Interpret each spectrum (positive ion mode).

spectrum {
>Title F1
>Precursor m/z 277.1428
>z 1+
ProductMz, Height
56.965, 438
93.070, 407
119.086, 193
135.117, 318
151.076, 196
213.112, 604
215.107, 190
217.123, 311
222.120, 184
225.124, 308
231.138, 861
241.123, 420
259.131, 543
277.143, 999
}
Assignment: Composition C16H21O4+; not identified further. Confidence 0.97. It comes off at 238 s.
Annotated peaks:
  93.070: C7H9+
  119.086: C9H11+
  135.117: C10H15+
  151.076: C9H11O2+
  213.112: C11H17O4+ loss of C5H4
  215.107: C14H15O2+ loss of C2H6O2
  217.123: C14H17O2+ loss of C2H4O2
  231.138: C15H19O2+ loss of CH2O2
  241.123: C16H17O2+ loss of 2 H2O
  277.143: C16H21O4+ precursor

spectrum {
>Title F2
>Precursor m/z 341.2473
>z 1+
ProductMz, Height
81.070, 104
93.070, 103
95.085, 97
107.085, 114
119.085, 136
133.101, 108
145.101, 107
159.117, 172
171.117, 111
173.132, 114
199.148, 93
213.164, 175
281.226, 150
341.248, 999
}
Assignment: Composition C23H33O2+; not identified further. Confidence 1.00. It comes off at 234 s.
Annotated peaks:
  81.070: C6H9+
  93.070: C7H9+
  95.085: C7H11+
  107.085: C8H11+
  119.085: C9H11+
  133.101: C10H13+
  145.101: C11H13+
  159.117: C12H15+
  171.117: C13H15+
  173.132: C13H17+
  199.148: C15H19+
  213.164: C16H21+
  281.226: C21H29+ loss of C2H4O2
  341.248: C23H33O2+ precursor

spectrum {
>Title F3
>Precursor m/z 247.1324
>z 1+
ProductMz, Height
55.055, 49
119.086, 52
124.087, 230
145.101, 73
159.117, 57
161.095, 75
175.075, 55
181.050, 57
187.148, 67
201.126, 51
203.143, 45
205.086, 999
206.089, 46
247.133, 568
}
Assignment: Composition C15H19O3+; not identified further. Confidence 1.00. It comes off at 234 s.
Annotated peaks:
  55.055: C4H7+
  119.086: C9H11+
  145.101: C11H13+
  159.117: C12H15+ loss of C3H4O3
  161.095: C11H13O+ loss of C4H6O2
  175.075: C11H11O2+ loss of C4H8O
  203.143: C14H19O+ loss of CO2
  205.086: C12H13O3+ loss of C3H6
  247.133: C15H19O3+ precursor

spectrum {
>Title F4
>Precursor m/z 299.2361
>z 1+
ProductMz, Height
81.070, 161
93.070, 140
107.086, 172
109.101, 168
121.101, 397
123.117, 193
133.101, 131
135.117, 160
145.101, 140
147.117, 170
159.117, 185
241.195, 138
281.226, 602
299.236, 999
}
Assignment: Composition C21H31O+; not identified further. Class: Steroids and steroid derivatives. Confidence 1.00. It comes off at 237 s.
Annotated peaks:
  81.070: C6H9+
  93.070: C7H9+
  107.086: C8H11+
  109.101: C8H13+
  121.101: C9H13+
  123.117: C9H15+
  133.101: C10H13+
  135.117: C10H15+
  145.101: C11H13+
  147.117: C11H15+
  159.117: C12H15+
  241.195: C18H25+ loss of C3H6O
  281.226: C21H29+ loss of H2O
  299.236: C21H31O+ precursor

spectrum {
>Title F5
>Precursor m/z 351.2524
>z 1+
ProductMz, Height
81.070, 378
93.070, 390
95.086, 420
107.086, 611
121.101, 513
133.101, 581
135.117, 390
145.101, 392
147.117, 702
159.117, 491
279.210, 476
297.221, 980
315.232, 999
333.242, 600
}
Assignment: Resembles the [M+H-H2O]+ spectrum of aphidicolin (CC1(CO)C(O)CCC2(C)C1CCC1CC3CC12CCC3(O)CO, m/z 321.2424); the precursor differs by +CH2O. Ion formula C21H35O4+. The scaffold is a hypothesis. It comes off at 238 s.
Annotated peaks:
  81.070: C6H9+
  93.070: C7H9+
  95.086: C7H11+
  107.086: C8H11+
  121.101: C9H13+
  133.101: C10H13+
  135.117: C10H15+
  145.101: C11H13+
  147.117: C11H15+
  159.117: C12H15+
  297.221: C21H29O+ loss of 3 H2O
  315.232: C21H31O2+ loss of 2 H2O
  333.242: C21H33O3+ loss of H2O

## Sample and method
Organism: Rattus norvegicus
MS platform: Q Exactive
Preparation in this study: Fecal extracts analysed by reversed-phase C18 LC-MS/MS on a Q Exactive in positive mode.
Treatment: control diet
Setting: normal light-dark cycle
Material: feces
Data set: ONR Primary - Rat - fecal
Keywords: ONR, Stool, metabolomics, sleep, GNPS
